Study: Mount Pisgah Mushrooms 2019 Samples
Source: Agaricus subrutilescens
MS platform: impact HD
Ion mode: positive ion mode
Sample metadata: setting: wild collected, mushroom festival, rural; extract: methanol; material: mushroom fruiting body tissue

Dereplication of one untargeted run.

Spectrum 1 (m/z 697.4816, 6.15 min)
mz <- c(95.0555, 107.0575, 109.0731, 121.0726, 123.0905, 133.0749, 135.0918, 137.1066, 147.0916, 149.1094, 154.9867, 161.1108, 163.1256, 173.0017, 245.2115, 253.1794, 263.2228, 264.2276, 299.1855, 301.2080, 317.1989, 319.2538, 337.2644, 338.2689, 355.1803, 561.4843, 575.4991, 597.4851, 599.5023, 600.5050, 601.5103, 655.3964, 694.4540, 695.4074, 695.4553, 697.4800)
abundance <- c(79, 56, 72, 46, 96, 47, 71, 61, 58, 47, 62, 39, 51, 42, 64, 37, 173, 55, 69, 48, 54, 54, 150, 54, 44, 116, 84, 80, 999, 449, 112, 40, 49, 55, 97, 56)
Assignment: Ion C39H70O8P+, likely [M+H]+ of C39H69O8P; structure open. Confidence 0.92.
Fragment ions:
  245.2115 C14H29O3+
  263.2228 C14H31O4+
  299.1855 C16H27O5+
  597.4851 C39H65O4+
  599.5023 C39H67O4+
  697.4800 C39H70O8P+ (precursor)

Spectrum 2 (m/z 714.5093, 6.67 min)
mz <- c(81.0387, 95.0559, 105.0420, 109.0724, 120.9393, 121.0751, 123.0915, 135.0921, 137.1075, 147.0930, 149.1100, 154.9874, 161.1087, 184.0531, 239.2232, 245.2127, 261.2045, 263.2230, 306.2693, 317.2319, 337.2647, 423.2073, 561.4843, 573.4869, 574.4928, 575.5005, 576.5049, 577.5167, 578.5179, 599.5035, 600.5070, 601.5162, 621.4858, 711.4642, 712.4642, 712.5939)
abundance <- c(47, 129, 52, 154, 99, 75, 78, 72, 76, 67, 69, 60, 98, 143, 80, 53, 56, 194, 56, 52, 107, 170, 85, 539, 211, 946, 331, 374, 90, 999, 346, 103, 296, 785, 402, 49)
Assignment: phosphatidylethanolamine; PE 34:3; C39H72NO8P; [M+H]+. Only the total of carbons and double bonds is known.
Fragment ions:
  263.2230 C14H31O4+
  317.2319 C17H33O5+
  573.4869 C37H65O4+
  575.5005 C37H67O4+
  577.5167 C37H69O4+
  621.4858 C34H70O7P+

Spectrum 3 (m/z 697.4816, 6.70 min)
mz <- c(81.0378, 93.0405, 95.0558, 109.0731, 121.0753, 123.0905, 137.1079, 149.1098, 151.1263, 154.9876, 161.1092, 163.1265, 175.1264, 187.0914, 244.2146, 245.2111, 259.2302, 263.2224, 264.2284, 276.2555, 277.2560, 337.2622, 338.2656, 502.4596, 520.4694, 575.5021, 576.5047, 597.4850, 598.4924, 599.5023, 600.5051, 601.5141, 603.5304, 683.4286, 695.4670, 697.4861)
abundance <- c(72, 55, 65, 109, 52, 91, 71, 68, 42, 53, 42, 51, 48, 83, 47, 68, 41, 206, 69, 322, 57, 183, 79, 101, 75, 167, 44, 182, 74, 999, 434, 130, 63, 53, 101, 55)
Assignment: Ion C39H70O8P+, likely [M+H]+ of C39H69O8P; structure open. Likely class: Glycerophospholipids. Confidence 0.91.
Fragment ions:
  245.2111 C14H29O3+
  263.2224 C14H31O4+
  575.5021 C37H67O4+
  597.4850 C39H65O4+
  599.5023 C39H67O4+
  697.4861 C39H70O8P+ (precursor)

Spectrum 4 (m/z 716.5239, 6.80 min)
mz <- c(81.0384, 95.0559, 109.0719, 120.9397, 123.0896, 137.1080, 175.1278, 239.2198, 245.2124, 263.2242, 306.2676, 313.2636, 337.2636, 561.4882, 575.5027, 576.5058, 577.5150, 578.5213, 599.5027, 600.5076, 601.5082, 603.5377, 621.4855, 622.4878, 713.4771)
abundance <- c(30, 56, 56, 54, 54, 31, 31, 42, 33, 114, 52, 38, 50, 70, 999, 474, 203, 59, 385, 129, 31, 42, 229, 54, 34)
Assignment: phosphatidylethanolamine; PE 34:2; C39H74NO8P; [M+H]+.
Fragment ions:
  263.2242 C17H29NO+•
  561.4882 C36H65O4+
  575.5027 C37H67O4+
  621.4855 C34H70O7P+

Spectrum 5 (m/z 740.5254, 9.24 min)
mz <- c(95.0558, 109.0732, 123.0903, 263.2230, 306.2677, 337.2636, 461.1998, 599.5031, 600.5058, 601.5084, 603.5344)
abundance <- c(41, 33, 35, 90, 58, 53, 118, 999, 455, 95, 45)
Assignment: Lipid: PE 36:4 (C41H74NO8P, [M+H]+). Only the total of carbons and double bonds is known.
Fragment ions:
  263.2230 C14H31O4+
  599.5031 C39H67O4+
  603.5344 C39H71O4+
